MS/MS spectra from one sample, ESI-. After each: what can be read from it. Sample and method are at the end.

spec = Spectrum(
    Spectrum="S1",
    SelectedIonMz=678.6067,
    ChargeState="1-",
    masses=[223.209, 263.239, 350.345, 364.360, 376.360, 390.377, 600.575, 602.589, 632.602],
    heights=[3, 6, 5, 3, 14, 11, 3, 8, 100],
    label=["", "C18H31O-", "", "", "C25H46NO-", "", "", "C40H76NO2- (C2H4O3 lost)", "C41H78NO3- (CH2O2 lost)"]
)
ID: Composition C42H80NO5-; not identified further. (p = 1.00). RT = 811 s CE 25.

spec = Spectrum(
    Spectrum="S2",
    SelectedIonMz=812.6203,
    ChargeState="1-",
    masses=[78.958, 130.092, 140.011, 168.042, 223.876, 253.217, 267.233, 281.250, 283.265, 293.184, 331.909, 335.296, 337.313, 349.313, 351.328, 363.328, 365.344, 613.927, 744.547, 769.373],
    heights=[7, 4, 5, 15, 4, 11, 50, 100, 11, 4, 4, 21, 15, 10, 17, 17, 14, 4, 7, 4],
    label=["", "", "C2H7NO4P-", "C8H8O4-•", "", "C16H29O2-", "C17H31O2-", "C18H33O2-", "C18H35O2-", "", "", "C22H39O2-", "C22H41O2-", "C23H41O2-", "C23H43O2-", "C24H43O2-", "C24H45O2-", "", "", ""]
)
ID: Level 3: PE 41:2 | C46H88NO8P | [M-H]-. RT = 814 s CE 25.

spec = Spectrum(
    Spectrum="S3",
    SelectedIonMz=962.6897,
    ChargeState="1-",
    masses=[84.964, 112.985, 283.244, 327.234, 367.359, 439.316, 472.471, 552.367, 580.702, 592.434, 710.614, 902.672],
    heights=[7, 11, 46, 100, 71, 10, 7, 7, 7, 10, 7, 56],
    label=["", "", "C21H31-", "C22H31O2-", "C24H47O2-", "", "", "", "", "", "", ""]
)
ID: Level 3: PC 22:6_24:0 | C54H96NO8P | [M+HCOO]-. RT = 815 s CE 25.

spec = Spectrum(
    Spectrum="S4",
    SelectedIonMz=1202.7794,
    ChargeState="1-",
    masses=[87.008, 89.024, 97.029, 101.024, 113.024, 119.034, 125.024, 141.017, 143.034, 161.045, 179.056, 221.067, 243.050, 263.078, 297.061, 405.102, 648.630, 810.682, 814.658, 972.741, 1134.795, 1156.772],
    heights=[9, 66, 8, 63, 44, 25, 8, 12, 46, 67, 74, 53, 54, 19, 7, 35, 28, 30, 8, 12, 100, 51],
    label=["", "", "C5H5O2-", "", "", "C4H7O4-", "C6H5O3-", "C4H6NaO4-", "C6H7O4-", "C6H9O5-", "C6H11O6-", "C8H13O7-", "C8H12NaO7-", "C10H15O8-", "", "C14H22NaO12-", "", "C46H93NNaO8-", "", "C54H102NO13-", "C60H112NO18- (CHNaO2 lost)", "C60H111NNaO18- (CH2O2 lost)"]
)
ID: Composition C61H113NNaO20-; not identified further. Another ion of the same compound would help confirm this. (p = 0.96). RT = 807 s CE 25.

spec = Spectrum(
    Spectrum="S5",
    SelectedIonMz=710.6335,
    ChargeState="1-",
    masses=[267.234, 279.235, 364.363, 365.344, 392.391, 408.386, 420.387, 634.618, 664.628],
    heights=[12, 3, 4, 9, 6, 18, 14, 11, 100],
    label=["C17H31O2-", "", "", "C24H45O2-", "C26H50NO-", "C26H50NO2-", "C27H50NO2-", "C41H80NO3- (C2H4O3 lost)", "C42H82NO4- (CH2O2 lost)"]
)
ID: Composition C43H84NO6-; not identified further. (p = 1.00). RT = 812 s CE 25.

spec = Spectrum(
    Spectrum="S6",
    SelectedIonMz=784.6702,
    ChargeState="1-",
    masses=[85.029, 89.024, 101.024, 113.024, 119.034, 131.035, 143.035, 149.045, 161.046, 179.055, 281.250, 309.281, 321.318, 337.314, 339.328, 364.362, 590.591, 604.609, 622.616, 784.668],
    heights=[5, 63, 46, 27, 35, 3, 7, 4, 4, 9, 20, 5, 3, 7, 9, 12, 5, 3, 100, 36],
    label=["", "", "", "C5H5O3-", "C4H7O4-", "", "C6H7O4-", "", "C6H9O5-", "", "C18H33O2-", "C20H37O2-", "", "", "C22H43O2-", "", "C39H76NO2-", "", "C40H80NO3-", "C46H90NO8- (precursor)"]
)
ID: Likely formula C46H91NO8 ([M-H]-, ion C46H90NO8-). (p = 0.99). RT = 811 s CE 25.

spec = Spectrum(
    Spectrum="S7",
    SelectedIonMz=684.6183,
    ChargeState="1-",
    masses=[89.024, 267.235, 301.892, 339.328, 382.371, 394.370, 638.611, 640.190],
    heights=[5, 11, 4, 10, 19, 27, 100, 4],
    label=["C3H5O3-", "", "", "C22H43O2-", "", "C25H48NO2-", "C40H80NO4- (CH2O2 lost)", ""]
)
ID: Composition C41H82NO6-; not identified further. (p = 1.00). RT = 813 s CE 25.

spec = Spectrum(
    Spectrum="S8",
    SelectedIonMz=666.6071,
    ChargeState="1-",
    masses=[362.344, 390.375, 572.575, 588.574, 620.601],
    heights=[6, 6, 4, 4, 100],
    label=["C24H44NO-", "C26H48NO-", "", "", "C40H78NO3- (CH2O2 lost)"]
)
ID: Composition C41H80NO5-; not identified further. (p = 1.00). RT = 805 s CE 25.

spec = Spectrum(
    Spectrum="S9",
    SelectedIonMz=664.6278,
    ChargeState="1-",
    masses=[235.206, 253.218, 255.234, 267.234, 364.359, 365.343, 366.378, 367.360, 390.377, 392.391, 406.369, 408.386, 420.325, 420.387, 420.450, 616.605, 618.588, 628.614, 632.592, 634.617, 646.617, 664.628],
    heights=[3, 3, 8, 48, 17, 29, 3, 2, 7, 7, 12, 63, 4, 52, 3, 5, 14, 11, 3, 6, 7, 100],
    label=["", "C16H29O2-", "C16H31O2-", "C17H31O2-", "C24H46NO-", "C24H45O2-", "", "", "", "C26H50NO-", "C26H48NO2-", "C26H50NO2-", "", "C27H50NO2-", "", "C41H78NO2- (CH4O2 lost)", "", "", "", "C41H80NO3- (CH2O lost)", "C42H80NO3- (H2O lost)", "C42H82NO4- (precursor)"]
)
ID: Composition C42H82NO4-; not identified further. Class: Sphingolipids. (p = 0.97) May be an in-source fragment of S5. RT = 809 s CE 25.

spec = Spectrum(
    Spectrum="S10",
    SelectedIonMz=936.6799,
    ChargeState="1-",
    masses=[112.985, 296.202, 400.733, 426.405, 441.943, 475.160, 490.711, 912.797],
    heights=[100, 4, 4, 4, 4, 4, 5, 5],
    label=["C2F3O2-", "", "", "", "", "C22H26F3O8-", "", ""]
)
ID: Composition C51H93F3NO10-; not identified further. Class: Sphingolipids. Another ion of the same compound would help confirm this. (p = 0.94). RT = 817 s CE 25.

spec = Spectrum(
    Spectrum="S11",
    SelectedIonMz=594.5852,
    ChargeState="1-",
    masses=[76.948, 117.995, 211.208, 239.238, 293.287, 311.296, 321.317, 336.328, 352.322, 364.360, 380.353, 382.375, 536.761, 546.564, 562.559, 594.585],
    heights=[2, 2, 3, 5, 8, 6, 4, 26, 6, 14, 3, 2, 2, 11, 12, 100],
    label=["", "", "C14H27O-", "C16H31O-", "", "C20H39O2-", "C22H41O-", "C22H42NO-", "", "C24H46NO-", "C24H46NO2-", "", "", "C37H72NO- (CH4O2 lost)", "C37H72NO2- (CH4O lost)", "C38H76NO3- (precursor)"]
)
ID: Composition C38H76NO3-; not identified further. (p = 0.99). RT = 808 s CE 25.

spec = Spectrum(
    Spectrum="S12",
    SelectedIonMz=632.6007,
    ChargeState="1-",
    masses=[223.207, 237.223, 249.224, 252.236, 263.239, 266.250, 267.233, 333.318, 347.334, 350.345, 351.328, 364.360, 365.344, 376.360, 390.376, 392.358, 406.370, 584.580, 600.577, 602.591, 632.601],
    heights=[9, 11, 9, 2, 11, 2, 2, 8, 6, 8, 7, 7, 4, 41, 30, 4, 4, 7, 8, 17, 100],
    label=["C15H27O-", "C16H29O-", "C17H29O-", "", "C18H31O-", "C17H32NO-", "", "C23H41O-", "C24H43O-", "", "C23H43O2-", "C24H46NO-", "C24H45O2-", "C25H46NO-", "C26H48NO-", "", "C26H48NO2-", "C40H74NO- (CH4O2 lost)", "", "C40H76NO2- (CH2O lost)", "C41H78NO3- (precursor)"]
)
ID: Composition C41H78NO3-; not identified further. Class: Sphingolipids. (p = 1.00). RT = 811 s CE 25.

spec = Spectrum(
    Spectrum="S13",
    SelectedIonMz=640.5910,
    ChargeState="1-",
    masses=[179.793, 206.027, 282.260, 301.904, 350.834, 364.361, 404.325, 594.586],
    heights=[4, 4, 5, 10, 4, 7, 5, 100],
    label=["", "", "", "", "", "", "", "C38H76NO3- (CH2O2 lost)"]
)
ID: Composition C39H78NO5-; not identified further. Class: Sphingolipids. (p = 0.98). RT = 811 s CE 25.

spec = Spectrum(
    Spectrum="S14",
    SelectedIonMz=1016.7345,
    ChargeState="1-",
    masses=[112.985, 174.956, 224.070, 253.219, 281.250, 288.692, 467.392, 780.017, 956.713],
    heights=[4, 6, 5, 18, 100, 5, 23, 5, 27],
    label=["", "", "C7H15NO5P-", "C16H29O2-", "C18H33O2-", "", "", "", "C57H99NO8P- (C2H4O2 lost)"]
)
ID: Composition C59H103NO10P-; not identified further. Class: Glycerophospholipids. (p = 0.99). RT = 814 s CE 25.

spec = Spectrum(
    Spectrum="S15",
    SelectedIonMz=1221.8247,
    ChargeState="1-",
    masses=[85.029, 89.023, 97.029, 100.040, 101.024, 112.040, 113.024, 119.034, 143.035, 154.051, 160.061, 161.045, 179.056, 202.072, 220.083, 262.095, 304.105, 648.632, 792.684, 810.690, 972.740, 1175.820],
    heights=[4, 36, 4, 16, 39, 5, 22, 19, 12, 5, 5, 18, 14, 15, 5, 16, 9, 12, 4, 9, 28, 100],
    label=["C4H5O2-", "", "", "", "", "", "", "", "C6H7O4-", "C7H8NO3-", "", "C6H9O5-", "C6H11O6-", "C8H12NO5-", "C8H14NO6-", "", "C12H18NO8-", "", "", "", "C54H102NO13-", "C62H115N2O18- (CH2O2 lost)"]
)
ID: Composition C63H117N2O20-; not identified further. (p = 0.97). RT = 804 s CE 25.

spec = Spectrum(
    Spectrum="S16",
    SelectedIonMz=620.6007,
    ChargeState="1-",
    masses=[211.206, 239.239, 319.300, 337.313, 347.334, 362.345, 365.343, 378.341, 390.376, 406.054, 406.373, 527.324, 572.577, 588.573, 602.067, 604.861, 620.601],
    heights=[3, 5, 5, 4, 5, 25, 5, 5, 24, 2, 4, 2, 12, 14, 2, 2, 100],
    label=["", "C16H31O-", "", "", "C24H43O-", "C24H44NO-", "C24H45O2-", "", "C26H48NO-", "", "", "", "", "C39H74NO2- (CH4O lost)", "", "", "C40H78NO3- (precursor)"]
)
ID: Likely formula C40H79NO3 ([M-H]-, ion C40H78NO3-). Class: Sphingolipids. (p = 0.99). RT = 806 s CE 25.

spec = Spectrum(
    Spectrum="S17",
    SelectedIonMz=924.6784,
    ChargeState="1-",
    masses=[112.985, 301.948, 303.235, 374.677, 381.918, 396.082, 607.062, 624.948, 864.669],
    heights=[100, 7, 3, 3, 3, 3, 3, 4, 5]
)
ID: Unknown. RT = 808 s CE 25.

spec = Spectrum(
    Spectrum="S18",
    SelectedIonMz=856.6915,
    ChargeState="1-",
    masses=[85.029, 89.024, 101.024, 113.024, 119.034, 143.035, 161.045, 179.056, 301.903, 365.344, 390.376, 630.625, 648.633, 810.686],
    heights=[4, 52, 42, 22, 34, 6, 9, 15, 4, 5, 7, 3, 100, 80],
    label=["", "", "", "", "", "C6H7O4-", "C6H9O5-", "C6H11O6-", "", "C24H45O2-", "C26H48NO-", "", "C42H82NO3-", "C48H92NO8- (CH2O2 lost)"]
)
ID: Composition C49H94NO10-; not identified further. (p = 0.99). RT = 809 s CE 25.

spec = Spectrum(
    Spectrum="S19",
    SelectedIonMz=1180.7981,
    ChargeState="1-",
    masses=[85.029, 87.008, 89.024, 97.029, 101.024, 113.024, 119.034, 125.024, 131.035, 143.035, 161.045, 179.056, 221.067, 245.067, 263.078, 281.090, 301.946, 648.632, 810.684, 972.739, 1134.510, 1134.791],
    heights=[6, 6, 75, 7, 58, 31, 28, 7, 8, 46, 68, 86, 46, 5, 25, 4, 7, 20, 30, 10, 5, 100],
    label=["", "C3H3O3-", "", "", "", "", "", "C6H5O3-", "C5H7O4-", "C6H7O4-", "C6H9O5-", "C6H11O6-", "C8H13O7-", "C10H13O7-", "C10H15O8-", "", "", "", "C48H92NO8-", "C54H102NO13-", "", "C60H112NO18- (CH2O2 lost)"]
)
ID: Composition C61H114NO20-; not identified further. (p = 0.98). RT = 810 s CE 25.

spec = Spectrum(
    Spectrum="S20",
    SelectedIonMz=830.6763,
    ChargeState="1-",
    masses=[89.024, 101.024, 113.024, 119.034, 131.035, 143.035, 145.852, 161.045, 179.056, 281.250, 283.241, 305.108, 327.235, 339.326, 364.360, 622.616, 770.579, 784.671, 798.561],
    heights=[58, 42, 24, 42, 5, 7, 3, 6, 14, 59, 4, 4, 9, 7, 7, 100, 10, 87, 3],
    label=["", "", "C5H5O3-", "", "C5H7O4-", "C6H7O4-", "", "C6H9O5-", "C6H11O6-", "C18H33O2-", "", "", "", "", "C24H46NO-", "C40H80NO3-", "", "C46H90NO8- (CH2O2 lost)", ""]
)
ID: Composition C47H92NO10-; not identified further. (p = 0.99). RT = 815 s CE 25.

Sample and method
Organism or sample type: Homo sapiens
Acquired on: ABI Sciex 6600 TripleTOF
Study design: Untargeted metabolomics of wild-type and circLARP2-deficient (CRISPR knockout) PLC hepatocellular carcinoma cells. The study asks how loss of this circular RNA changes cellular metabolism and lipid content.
This injection: genotype: wild type; material: Cultured cells; strain: PLC/PRF/5 (PLC) hepatocellular carcinoma cell line; chromatography: HILIC; ACQUITY UPLC BEH Amide (100 x 2.1mm,1.7um)
Dataset: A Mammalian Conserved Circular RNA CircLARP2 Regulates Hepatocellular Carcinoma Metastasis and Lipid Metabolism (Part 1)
